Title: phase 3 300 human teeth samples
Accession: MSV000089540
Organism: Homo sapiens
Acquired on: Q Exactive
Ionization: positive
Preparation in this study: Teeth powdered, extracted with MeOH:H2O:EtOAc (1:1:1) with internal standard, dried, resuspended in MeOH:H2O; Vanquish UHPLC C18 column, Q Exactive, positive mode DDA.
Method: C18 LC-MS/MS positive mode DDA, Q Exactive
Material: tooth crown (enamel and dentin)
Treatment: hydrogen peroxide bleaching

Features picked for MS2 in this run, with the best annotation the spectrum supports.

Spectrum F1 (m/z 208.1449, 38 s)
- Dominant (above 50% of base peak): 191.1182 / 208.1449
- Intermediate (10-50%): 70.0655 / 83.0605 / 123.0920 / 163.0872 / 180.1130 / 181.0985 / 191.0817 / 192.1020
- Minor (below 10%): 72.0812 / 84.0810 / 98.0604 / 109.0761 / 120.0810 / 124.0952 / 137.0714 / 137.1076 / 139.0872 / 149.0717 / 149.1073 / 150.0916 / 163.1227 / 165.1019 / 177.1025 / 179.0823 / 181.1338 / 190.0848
The ion is C11H18N3O+. (p = 0.91).
Fragment ions: 70.0655: C4H8N+; 72.0812: C4H10N+; 83.0605: C4H7N2+; 84.0810: C5H10N+; 98.0604: C5H8NO+; 109.0761: C6H9N2+ (loss of C5H9NO); 120.0810: C8H10N+ (loss of C3H8N2O); 137.0714: C7H9N2O+ (loss of C4H9N); 137.1076: C8H13N2+ (loss of C3H5NO); 139.0872: C7H11N2O+ (loss of C4H7N); 149.0717: C8H9N2O+ (loss of C3H9N); 149.1073: C9H13N2+ (loss of C2H5NO); 150.0916: C9H12NO+ (loss of C2H6N2); 163.0872: C9H11N2O+ (loss of C2H7N); 163.1227: C10H15N2+ (loss of CH3NO); 165.1019: C9H13N2O+ (loss of C2H5N); 177.1025: C10H13N2O+ (loss of CH5N); 180.1130: C9H14N3O+ (loss of C2H4); 181.1338: C10H17N2O+ (loss of HCN); 191.1182: C11H15N2O+ (loss of NH3); 208.1449: C11H18N3O+ (precursor)
Chance of each structure: Cytisine, O=c1cccc2n1CC1CNCC2C1 as [M+NH4]+: 9%; Cc1nc2n(c(=O)c1CCN)CCCC2 as [M+H]+: 4%; something else: 87%

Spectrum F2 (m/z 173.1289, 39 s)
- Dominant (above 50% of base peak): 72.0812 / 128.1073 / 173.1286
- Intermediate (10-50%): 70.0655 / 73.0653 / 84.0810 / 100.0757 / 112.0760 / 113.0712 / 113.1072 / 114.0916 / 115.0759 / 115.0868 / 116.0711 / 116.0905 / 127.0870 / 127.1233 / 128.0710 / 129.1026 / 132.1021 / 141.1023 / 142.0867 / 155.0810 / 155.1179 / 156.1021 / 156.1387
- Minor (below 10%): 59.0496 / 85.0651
Likely formula C8H16N2O2 ([M+H]+, ion C8H17N2O2+). (p = 0.92).
Fragment ions: 59.0496: C3H7O+; 70.0655: C4H8N+; 72.0812: C4H10N+; 73.0653: C4H9O+; 84.0810: C5H10N+ (loss of C3H7NO2); 85.0651: C5H9O+ (loss of C3H8N2O); 100.0757: C5H10NO+ (loss of C3H7NO); 112.0760: C6H10NO+ (loss of C2H7NO); 113.0712: C5H9N2O+ (loss of C3H8O); 113.1072: C6H13N2+ (loss of C2H4O2); 114.0916: C6H12NO+ (loss of C2H5NO); 115.0759: C6H11O2+ (loss of C2H6N2); 115.0868: C5H11N2O+ (loss of C3H6O); 116.0711: C5H10NO2+ (loss of C3H7N); 127.0870: C6H11N2O+ (loss of C2H6O); 127.1233: C7H15N2+ (loss of CH2O2); 128.0710: C6H10NO2+ (loss of C2H7N); 128.1073: C7H14NO+ (loss of CH3NO); 129.1026: C6H13N2O+ (loss of C2H4O); 132.1021: C6H14NO2+ (loss of C2H3N); 141.1023: C7H13N2O+ (loss of CH4O); 142.0867: C7H12NO2+ (loss of CH5N); 155.1179: C8H15N2O+ (loss of H2O); 156.1021: C8H14NO2+ (loss of NH3); 173.1286: C8H17N2O2+ (precursor)
Chance of each structure for C8H16N2O2 [M+H]+: N-(4-aminobutyl)-3-oxobutanamide, CC(=O)CC(=O)NCCCCN: 16%; CC(=O)C(=O)NCCCCCN (in silico): 5%; CCC(=O)C(=O)NCCCCN (in silico): 4%; something else: 75%

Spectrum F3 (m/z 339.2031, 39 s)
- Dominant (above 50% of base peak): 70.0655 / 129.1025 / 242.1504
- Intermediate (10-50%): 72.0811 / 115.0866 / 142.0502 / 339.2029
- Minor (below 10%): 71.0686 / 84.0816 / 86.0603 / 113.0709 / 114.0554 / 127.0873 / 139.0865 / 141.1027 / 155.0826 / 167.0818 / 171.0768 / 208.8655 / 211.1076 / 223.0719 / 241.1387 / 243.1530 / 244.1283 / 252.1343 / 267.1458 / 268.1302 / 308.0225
Likely formula C16H26N4O4 ([M+H]+, ion C16H27N4O4+). Class: Carboxylic acids and derivatives. (p = 0.91).
Fragment ions: 70.0655: C4H8N+; 72.0811: C4H10N+; 86.0603: C4H8NO+; 114.0554: C5H8NO2+; 115.0866: C5H11N2O+; 127.0873: C6H11N2O+; 129.1025: C6H13N2O+; 142.0502: C6H8NO3+; 167.0818: C8H11N2O2+; 171.0768: C7H11N2O3+; 211.1076: C10H15N2O3+; 223.0719: C10H11N2O4+; 242.1504: C11H20N3O3+ (loss of C5H7NO); 252.1343: C12H18N3O3+ (loss of C4H9NO); 339.2029: C16H27N4O4+ (precursor)

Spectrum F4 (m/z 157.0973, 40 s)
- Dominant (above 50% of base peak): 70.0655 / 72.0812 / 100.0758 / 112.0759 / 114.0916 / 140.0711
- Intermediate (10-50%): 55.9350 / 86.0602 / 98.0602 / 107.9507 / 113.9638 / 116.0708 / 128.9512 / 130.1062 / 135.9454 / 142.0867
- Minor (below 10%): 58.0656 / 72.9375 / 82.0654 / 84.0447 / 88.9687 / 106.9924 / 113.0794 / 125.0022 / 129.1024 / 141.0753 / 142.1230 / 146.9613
Likely formula C7H12N2O2 ([M+H]+, ion C7H13N2O2+). (p = 0.73).
Fragment ions: 58.0656: C3H8N+ (loss of C4H5NO2); 70.0655: C4H8N+ (loss of C3H5NO2); 72.0812: C4H10N+ (loss of C3H3NO2); 82.0654: C5H8N+ (loss of C2H5NO2); 84.0447: C4H6NO+ (loss of C3H7NO); 86.0602: C4H8NO+ (loss of C3H5NO); 98.0602: C5H8NO+ (loss of C2H5NO); 100.0758: C5H10NO+ (loss of C2H3NO); 112.0759: C6H10NO+ (loss of CH3NO); 114.0916: C6H12NO+ (loss of HNCO); 116.0708: C5H10NO2+ (loss of C2H3N); 129.1024: C6H13N2O+ (loss of CO); 140.0711: C7H10NO2+ (loss of NH3)

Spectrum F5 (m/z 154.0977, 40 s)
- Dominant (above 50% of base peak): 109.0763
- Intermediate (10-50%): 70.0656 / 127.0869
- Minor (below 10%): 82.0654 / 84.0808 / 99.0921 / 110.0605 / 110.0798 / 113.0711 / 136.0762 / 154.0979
The ion is C7H12N3O+. Class: Carboxylic acids and derivatives. (p = 1.00).
Fragment ions: 70.0656: C4H8N+ (loss of C3H4N2O); 82.0654: C5H8N+ (loss of C2H4N2O); 109.0763: C6H9N2+ (loss of CH3NO); 110.0605: C6H8NO+ (loss of CH4N2); 127.0869: C6H11N2O+ (loss of HCN); 154.0979: C7H12N3O+ (precursor)

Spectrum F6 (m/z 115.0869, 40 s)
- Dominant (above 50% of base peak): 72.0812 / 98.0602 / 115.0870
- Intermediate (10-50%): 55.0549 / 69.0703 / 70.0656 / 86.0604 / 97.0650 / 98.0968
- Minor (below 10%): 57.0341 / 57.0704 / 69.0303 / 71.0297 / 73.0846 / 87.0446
The ion is C5H11N2O+. (p = 1.00).
Fragment ions: 55.0549: C4H7+ (loss of CH4N2O); 57.0341: C3H5O+ (loss of C2H6N2); 57.0704: C4H9+ (loss of CH2N2O); 70.0656: C4H8N+ (loss of CH3NO); 72.0812: C4H10N+ (loss of HNCO); 86.0604: C4H8NO+ (loss of CH3N); 98.0602: C5H8NO+ (loss of NH3); 115.0870: C5H11N2O+ (precursor)

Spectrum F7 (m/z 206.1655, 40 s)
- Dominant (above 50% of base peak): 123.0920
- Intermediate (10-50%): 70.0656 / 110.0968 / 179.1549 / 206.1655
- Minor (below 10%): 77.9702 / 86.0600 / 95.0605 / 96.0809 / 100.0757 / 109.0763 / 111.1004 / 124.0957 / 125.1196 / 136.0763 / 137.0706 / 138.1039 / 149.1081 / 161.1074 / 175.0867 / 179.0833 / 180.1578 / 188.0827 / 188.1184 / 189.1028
The ion is C12H20N3+. (p = 0.95).
Fragment ions: 70.0656: C4H8N+; 110.0968: C7H12N+ (loss of C5H8N2); 179.1549: C11H19N2+ (loss of HCN); 206.1655: C12H20N3+ (precursor)

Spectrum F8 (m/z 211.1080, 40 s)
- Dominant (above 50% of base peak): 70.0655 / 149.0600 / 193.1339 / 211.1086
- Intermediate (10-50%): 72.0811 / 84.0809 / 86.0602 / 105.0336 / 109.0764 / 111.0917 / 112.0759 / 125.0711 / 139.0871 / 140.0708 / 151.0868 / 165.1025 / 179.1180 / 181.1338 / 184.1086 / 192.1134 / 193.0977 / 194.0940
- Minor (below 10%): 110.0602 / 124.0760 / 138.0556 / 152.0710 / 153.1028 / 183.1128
The ion is C10H15N2O3+. (p = 1.00).
Fragment ions: 70.0655: C4H8N+; 72.0811: C4H10N+; 84.0809: C5H10N+; 86.0602: C4H8NO+; 105.0336: C7H5O+; 109.0764: C6H9N2+; 110.0602: C6H8NO+; 111.0917: C6H11N2+; 112.0759: C6H10NO+ (loss of C4H5NO2); 124.0760: C7H10NO+ (loss of C3H5NO2); 125.0711: C6H9N2O+ (loss of C4H6O2); 138.0556: C7H8NO2+ (loss of C3H7NO); 139.0871: C7H11N2O+ (loss of C3H4O2); 140.0708: C7H10NO2+ (loss of C3H5NO); 149.0600: C9H9O2+ (loss of CH6N2O); 151.0868: C8H11N2O+ (loss of C2H4O2); 152.0710: C8H10NO2+ (loss of C2H5NO); 153.1028: C8H13N2O+ (loss of C2H2O2); 165.1025: C9H13N2O+ (loss of CH2O2); 183.1128: C9H15N2O2+ (loss of CO); 193.0977: C10H13N2O2+ (loss of H2O); 211.1086: C10H15N2O3+ (precursor)

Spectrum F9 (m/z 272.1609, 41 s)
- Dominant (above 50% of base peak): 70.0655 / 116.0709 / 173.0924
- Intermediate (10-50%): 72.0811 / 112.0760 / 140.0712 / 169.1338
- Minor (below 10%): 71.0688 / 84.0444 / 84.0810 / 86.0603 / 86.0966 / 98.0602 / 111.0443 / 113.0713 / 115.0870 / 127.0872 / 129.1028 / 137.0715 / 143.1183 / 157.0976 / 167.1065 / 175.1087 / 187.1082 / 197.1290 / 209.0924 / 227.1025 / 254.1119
Likely formula C12H21N3O4 ([M+H]+, ion C12H22N3O4+). (p = 0.97).
Fragment ions: 70.0655: C4H8N+; 72.0811: C4H10N+; 84.0810: C5H10N+; 86.0966: C5H12N+; 98.0602: C5H8NO+; 112.0760: C6H10NO+; 113.0713: C5H9N2O+; 115.0870: C5H11N2O+; 116.0709: C5H10NO2+; 127.0872: C6H11N2O+; 129.1028: C6H13N2O+; 137.0715: C7H9N2O+; 140.0712: C7H10NO2+; 143.1183: C7H15N2O+; 169.1338: C9H17N2O+; 173.0924: C7H13N2O3+ (loss of C5H9NO); 175.1087: C7H15N2O3+ (loss of C5H7NO); 187.1082: C8H15N2O3+ (loss of C4H7NO); 197.1290: C10H17N2O2+ (loss of C2H5NO2); 227.1025: C10H15N2O4+ (loss of C2H7N)

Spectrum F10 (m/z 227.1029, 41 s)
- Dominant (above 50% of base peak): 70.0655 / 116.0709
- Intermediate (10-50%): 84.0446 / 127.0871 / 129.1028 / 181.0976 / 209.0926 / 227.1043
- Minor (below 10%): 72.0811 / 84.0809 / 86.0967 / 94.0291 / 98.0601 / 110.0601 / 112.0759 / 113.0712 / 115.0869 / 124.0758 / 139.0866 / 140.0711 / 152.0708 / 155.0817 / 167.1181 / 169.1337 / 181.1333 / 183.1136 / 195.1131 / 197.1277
Likely formula C10H14N2O4 ([M+H]+, ion C10H15N2O4+). Class: Carboxylic acids and derivatives. (p = 0.98).
Fragment ions: 70.0655: C4H8N+; 72.0811: C4H10N+; 84.0446: C4H6NO+; 84.0809: C5H10N+; 86.0967: C5H12N+; 98.0601: C5H8NO+; 112.0759: C6H10NO+; 113.0712: C5H9N2O+; 115.0869: C5H11N2O+; 116.0709: C5H10NO2+; 124.0758: C7H10NO+; 127.0871: C6H11N2O+; 129.1028: C6H13N2O+ (loss of C4H2O3); 140.0711: C7H10NO2+ (loss of C3H5NO2); 155.0817: C7H11N2O2+ (loss of C3H4O2); 181.0976: C9H13N2O2+ (loss of CH2O2); 183.1136: C9H15N2O2+ (loss of CO2); 209.0926: C10H13N2O3+ (loss of H2O); 227.1043: C10H15N2O4+ (precursor)

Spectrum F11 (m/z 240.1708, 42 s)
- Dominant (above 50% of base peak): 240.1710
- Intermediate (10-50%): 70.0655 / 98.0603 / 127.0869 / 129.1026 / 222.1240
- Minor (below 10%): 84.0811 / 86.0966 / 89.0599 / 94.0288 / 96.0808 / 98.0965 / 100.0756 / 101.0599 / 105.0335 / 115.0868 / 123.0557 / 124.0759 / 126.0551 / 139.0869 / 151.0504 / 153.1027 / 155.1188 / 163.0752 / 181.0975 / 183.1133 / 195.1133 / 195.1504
Tentative composition C12H22N3O2+. (p = 0.69).
Fragment ions: 70.0655: C4H8N+; 84.0811: C5H10N+; 86.0966: C5H12N+; 94.0288: C5H4NO+; 96.0808: C6H10N+; 98.0603: C5H8NO+; 98.0965: C6H12N+; 100.0756: C5H10NO+; 101.0599: C5H9O2+; 105.0335: C7H5O+; 115.0868: C5H11N2O+; 123.0557: C6H7N2O+; 124.0759: C7H10NO+; 126.0551: C6H8NO2+; 127.0869: C6H11N2O+; 129.1026: C6H13N2O+; 139.0869: C7H11N2O+; 153.1027: C8H13N2O+ (loss of C4H9NO); 155.1188: C8H15N2O+ (loss of C4H7NO); 181.0975: C9H13N2O2+ (loss of C3H9N); 183.1133: C9H15N2O2+ (loss of C3H7N); 195.1133: C10H15N2O2+ (loss of C2H7N); 195.1504: C11H19N2O+ (loss of CH3NO); 240.1710: C12H22N3O2+ (precursor)

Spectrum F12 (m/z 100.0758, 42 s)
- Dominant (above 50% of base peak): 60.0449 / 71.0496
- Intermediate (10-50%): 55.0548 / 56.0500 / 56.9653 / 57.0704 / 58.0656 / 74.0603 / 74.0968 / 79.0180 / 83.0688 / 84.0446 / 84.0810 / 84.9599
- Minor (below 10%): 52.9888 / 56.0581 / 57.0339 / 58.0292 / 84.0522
The ion is C5H10NO+. (p = 0.99).
Fragment ions: 55.0548: C4H7+ (loss of CH3NO); 56.0500: C3H6N+ (loss of C2H4O); 57.0339: C3H5O+ (loss of C2H5N); 57.0704: C4H9+ (loss of HNCO); 58.0292: C2H4NO+ (loss of C3H6); 58.0656: C3H8N+ (loss of C2H2O); 60.0449: C2H6NO+ (loss of C3H4); 71.0496: C4H7O+ (loss of CH3N); 74.0603: C3H8NO+ (loss of C2H2); 84.0446: C4H6NO+ (loss of CH4)

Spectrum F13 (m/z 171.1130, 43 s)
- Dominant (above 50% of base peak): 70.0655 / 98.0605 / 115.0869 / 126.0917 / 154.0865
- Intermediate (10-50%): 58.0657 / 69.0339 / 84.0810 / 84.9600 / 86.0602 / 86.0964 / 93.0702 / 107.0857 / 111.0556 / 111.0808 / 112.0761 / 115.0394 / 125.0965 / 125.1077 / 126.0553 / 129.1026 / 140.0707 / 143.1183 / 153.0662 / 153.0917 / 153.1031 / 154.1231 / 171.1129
The ion is C8H15N2O2+. (p = 1.00).
Fragment ions: 58.0657: C3H8N+; 69.0339: C4H5O+; 70.0655: C4H8N+; 84.0810: C5H10N+ (loss of C3H5NO2); 86.0602: C4H8NO+ (loss of C4H7NO); 86.0964: C5H12N+ (loss of C3H3NO2); 93.0702: C7H9+ (loss of CH6N2O2); 98.0605: C5H8NO+ (loss of C3H7NO); 111.0556: C5H7N2O+ (loss of C3H8O); 111.0808: C7H11O+ (loss of CH4N2O); 112.0761: C6H10NO+ (loss of C2H5NO); 115.0869: C5H11N2O+ (loss of C3H4O); 125.1077: C7H13N2+ (loss of CH2O2); 126.0553: C6H8NO2+ (loss of C2H7N); 126.0917: C7H12NO+ (loss of CH3NO); 129.1026: C6H13N2O+ (loss of C2H2O); 140.0707: C7H10NO2+ (loss of CH5N); 143.1183: C7H15N2O+ (loss of CO); 153.1031: C8H13N2O+ (loss of H2O); 154.0865: C8H12NO2+ (loss of NH3); 171.1129: C8H15N2O2+ (precursor)

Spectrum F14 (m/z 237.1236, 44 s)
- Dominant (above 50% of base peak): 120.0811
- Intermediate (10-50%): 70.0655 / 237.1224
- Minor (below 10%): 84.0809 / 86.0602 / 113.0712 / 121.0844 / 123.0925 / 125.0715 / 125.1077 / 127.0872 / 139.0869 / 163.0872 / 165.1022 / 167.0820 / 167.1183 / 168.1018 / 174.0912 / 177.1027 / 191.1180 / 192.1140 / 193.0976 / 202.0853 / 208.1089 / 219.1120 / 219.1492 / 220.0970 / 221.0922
Likely formula C12H16N2O3 ([M+H]+, ion C12H17N2O3+). Class: Carboxylic acids and derivatives. (p = 0.93).
Fragment ions: 70.0655: C4H8N+; 84.0809: C5H10N+; 120.0811: C8H10N+; 127.0872: C6H11N2O+; 193.0976: C10H13N2O2+ (loss of C2H4O); 237.1224: C12H17N2O3+ (precursor)

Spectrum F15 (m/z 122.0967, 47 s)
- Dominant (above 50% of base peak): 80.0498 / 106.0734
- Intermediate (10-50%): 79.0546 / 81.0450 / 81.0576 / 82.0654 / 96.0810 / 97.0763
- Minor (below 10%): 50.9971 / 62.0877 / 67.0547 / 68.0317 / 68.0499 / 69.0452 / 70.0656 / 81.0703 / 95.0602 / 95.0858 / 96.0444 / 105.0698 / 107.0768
Likely formula C8H11N ([M+H]+, ion C8H12N+). (p = 0.92).
Fragment ions: 67.0547: C5H7+ (loss of C3H5N); 68.0499: C4H6N+ (loss of C4H6); 70.0656: C4H8N+ (loss of C4H4); 79.0546: C6H7+ (loss of C2H5N); 80.0498: C5H6N+ (loss of C3H6); 81.0703: C6H9+ (loss of C2H3N); 82.0654: C5H8N+ (loss of C3H4); 95.0858: C7H11+ (loss of HCN); 96.0810: C6H10N+ (loss of C2H2); 105.0698: C8H9+ (loss of NH3)
Chance of each structure for C8H11N [M+H]+: Phenethylamine, NCCc1ccccc1: 10%; something else: 90%

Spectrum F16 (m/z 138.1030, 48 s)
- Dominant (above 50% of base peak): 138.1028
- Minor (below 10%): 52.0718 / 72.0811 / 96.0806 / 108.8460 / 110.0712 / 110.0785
Likely formula C7H11N3 ([M+H]+, ion C7H12N3+). (p = 0.94).
Fragment ions: 72.0811: C4H10N+ (loss of C3H2N2); 96.0806: C6H10N+ (loss of CH2N2); 110.0712: C5H8N3+ (loss of C2H4); 138.1028: C7H12N3+ (precursor)
Chance of each structure: 4,5,6,7-tetrahydro-1H-benzimidazol-2-amine, Nc1nc2c([nH]1)CCCC2 as [M+H]+: 6%; 1-ethyl-6-methylpyridazin-1-ium-3-amine, CC[n+]1nc(N)ccc1C as [M]+: 5%; something else: 89%

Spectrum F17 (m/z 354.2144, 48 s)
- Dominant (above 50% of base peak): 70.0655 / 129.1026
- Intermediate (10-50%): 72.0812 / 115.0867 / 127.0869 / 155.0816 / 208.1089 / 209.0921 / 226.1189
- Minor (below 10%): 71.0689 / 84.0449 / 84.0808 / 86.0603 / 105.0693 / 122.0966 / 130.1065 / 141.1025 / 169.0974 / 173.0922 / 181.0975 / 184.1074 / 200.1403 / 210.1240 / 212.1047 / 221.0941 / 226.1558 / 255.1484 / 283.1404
Likely formula C16H27N5O4 ([M+H]+, ion C16H28N5O4+). (p = 0.96).
Fragment ions: 70.0655: C4H8N+; 72.0812: C4H10N+; 115.0867: C5H11N2O+; 122.0966: C8H12N+; 127.0869: C6H11N2O+; 129.1026: C6H13N2O+; 141.1025: C7H13N2O+; 155.0816: C7H11N2O2+; 169.0974: C8H13N2O2+; 173.0922: C7H13N2O3+; 208.1089: C10H14N3O2+; 209.0921: C10H13N2O3+; 226.1189: C10H16N3O3+; 226.1558: C11H20N3O2+; 283.1404: C12H19N4O4+ (loss of C4H9N)
Chance of each structure for C16H27N5O4 [M+H]+: CC(NC(=O)C1CCCN1C(=O)CN)C(=O)NCC(=O)N1CCCC1 (in silico): 9%; CNC(=O)C1CCCN1C(=O)C(C)NC(=O)C1CCCN1C(=O)CN (in silico): 3%; something else: 88%

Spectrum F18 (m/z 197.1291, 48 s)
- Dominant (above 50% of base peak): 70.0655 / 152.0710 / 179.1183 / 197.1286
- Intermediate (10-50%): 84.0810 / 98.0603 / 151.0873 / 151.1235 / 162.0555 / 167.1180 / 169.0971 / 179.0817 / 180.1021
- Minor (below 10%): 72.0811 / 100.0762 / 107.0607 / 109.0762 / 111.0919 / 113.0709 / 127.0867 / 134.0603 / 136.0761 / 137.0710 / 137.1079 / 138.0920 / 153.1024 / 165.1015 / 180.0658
The ion is C10H17N2O2+. (p = 0.97).
Fragment ions: 70.0655: C4H8N+; 72.0811: C4H10N+; 84.0810: C5H10N+; 98.0603: C5H8NO+ (loss of C5H9NO); 100.0762: C5H10NO+ (loss of C5H7NO); 107.0607: C6H7N2+ (loss of C4H10O2); 109.0762: C6H9N2+ (loss of C4H8O2); 111.0919: C6H11N2+ (loss of C4H6O2); 113.0709: C5H9N2O+ (loss of C5H8O); 127.0867: C6H11N2O+ (loss of C4H6O); 134.0603: C8H8NO+ (loss of C2H9NO); 136.0761: C8H10NO+ (loss of C2H7NO); 137.0710: C7H9N2O+ (loss of C3H8O); 137.1079: C8H13N2+ (loss of C2H4O2); 138.0920: C8H12NO+ (loss of C2H5NO); 151.0873: C8H11N2O+ (loss of C2H6O); 151.1235: C9H15N2+ (loss of CH2O2); 152.0710: C8H10NO2+ (loss of C2H7N); 153.1024: C8H13N2O+ (loss of C2H4O); 167.1180: C9H15N2O+ (loss of CH2O); 169.0971: C8H13N2O2+ (loss of C2H4); 179.1183: C10H15N2O+ (loss of H2O); 180.1021: C10H14NO2+ (loss of NH3); 197.1286: C10H17N2O2+ (precursor)

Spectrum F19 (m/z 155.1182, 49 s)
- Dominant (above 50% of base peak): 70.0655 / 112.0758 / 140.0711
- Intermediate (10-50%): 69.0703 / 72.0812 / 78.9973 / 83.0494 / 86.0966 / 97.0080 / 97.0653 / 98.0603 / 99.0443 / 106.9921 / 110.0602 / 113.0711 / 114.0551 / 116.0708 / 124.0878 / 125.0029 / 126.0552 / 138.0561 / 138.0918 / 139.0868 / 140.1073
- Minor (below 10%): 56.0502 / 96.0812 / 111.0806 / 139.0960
The ion is C8H15N2O+. (p = 0.99).
Fragment ions: 56.0502: C3H6N+ (loss of C5H9NO); 69.0703: C5H9+ (loss of C3H6N2O); 70.0655: C4H8N+ (loss of C4H7NO); 72.0812: C4H10N+ (loss of C4H5NO); 83.0494: C5H7O+ (loss of C3H8N2); 86.0966: C5H12N+ (loss of C3H3NO); 96.0812: C6H10N+ (loss of C2H5NO); 97.0653: C6H9O+ (loss of C2H6N2); 98.0603: C5H8NO+ (loss of C3H7N); 110.0602: C6H8NO+ (loss of C2H7N); 111.0806: C7H11O+ (loss of CH4N2); 112.0758: C6H10NO+ (loss of C2H5N); 113.0711: C5H9N2O+ (loss of C3H6); 138.0918: C8H12NO+ (loss of NH3); 139.0868: C7H11N2O+ (loss of CH4)

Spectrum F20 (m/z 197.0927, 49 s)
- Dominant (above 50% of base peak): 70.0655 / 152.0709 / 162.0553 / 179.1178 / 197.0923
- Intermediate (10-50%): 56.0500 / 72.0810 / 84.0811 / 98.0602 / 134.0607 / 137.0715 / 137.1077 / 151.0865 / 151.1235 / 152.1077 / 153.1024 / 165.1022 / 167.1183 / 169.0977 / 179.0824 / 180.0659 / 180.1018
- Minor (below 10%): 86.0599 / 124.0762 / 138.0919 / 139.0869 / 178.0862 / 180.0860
The ion is C9H13N2O3+. (p = 0.91).
Fragment ions: 56.0500: C3H6N+; 70.0655: C4H8N+; 72.0810: C4H10N+; 84.0811: C5H10N+; 86.0599: C4H8NO+; 98.0602: C5H8NO+ (loss of C4H5NO2); 124.0762: C7H10NO+ (loss of C2H3NO2); 134.0607: C8H8NO+ (loss of CH5NO2); 137.0715: C7H9N2O+ (loss of C2H4O2); 138.0919: C8H12NO+ (loss of CHNO2); 139.0869: C7H11N2O+ (loss of C2H2O2); 151.0865: C8H11N2O+ (loss of CH2O2); 152.0709: C8H10NO2+ (loss of CH3NO); 153.1024: C8H13N2O+ (loss of CO2); 162.0553: C9H8NO2+ (loss of H2O + NH3); 169.0977: C8H13N2O2+ (loss of CO); 179.0824: C9H11N2O2+ (loss of H2O); 180.0659: C9H10NO3+ (loss of NH3); 197.0923: C9H13N2O3+ (precursor)

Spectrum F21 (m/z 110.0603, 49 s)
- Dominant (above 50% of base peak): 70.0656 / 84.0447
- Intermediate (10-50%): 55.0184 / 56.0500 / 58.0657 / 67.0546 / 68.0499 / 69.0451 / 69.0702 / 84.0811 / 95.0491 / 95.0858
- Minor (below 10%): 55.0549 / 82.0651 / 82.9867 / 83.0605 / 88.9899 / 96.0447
The ion is C6H8NO+. (p = 1.00).
Fragment ions: 55.0184: C3H3O+ (loss of C3H5N); 55.0549: C4H7+ (loss of C2HNO); 56.0500: C3H6N+ (loss of C3H2O); 67.0546: C5H7+ (loss of HNCO); 68.0499: C4H6N+ (loss of C2H2O); 82.0651: C5H8N+ (loss of CO); 84.0447: C4H6NO+ (loss of C2H2); 96.0447: C5H6NO+ (loss of CH2)

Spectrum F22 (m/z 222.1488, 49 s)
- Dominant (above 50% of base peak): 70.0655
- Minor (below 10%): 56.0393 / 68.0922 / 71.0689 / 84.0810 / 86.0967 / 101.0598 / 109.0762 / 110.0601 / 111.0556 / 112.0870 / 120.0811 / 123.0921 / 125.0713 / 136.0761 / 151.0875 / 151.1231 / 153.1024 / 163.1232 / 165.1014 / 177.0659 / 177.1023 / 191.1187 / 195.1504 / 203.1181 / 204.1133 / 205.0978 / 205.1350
The ion is C13H20NO2+. (p = 0.99).
Fragment ions: 70.0655: C4H8N+; 86.0967: C5H12N+; 120.0811: C8H10N+; 136.0761: C8H10NO+ (loss of C5H10O)
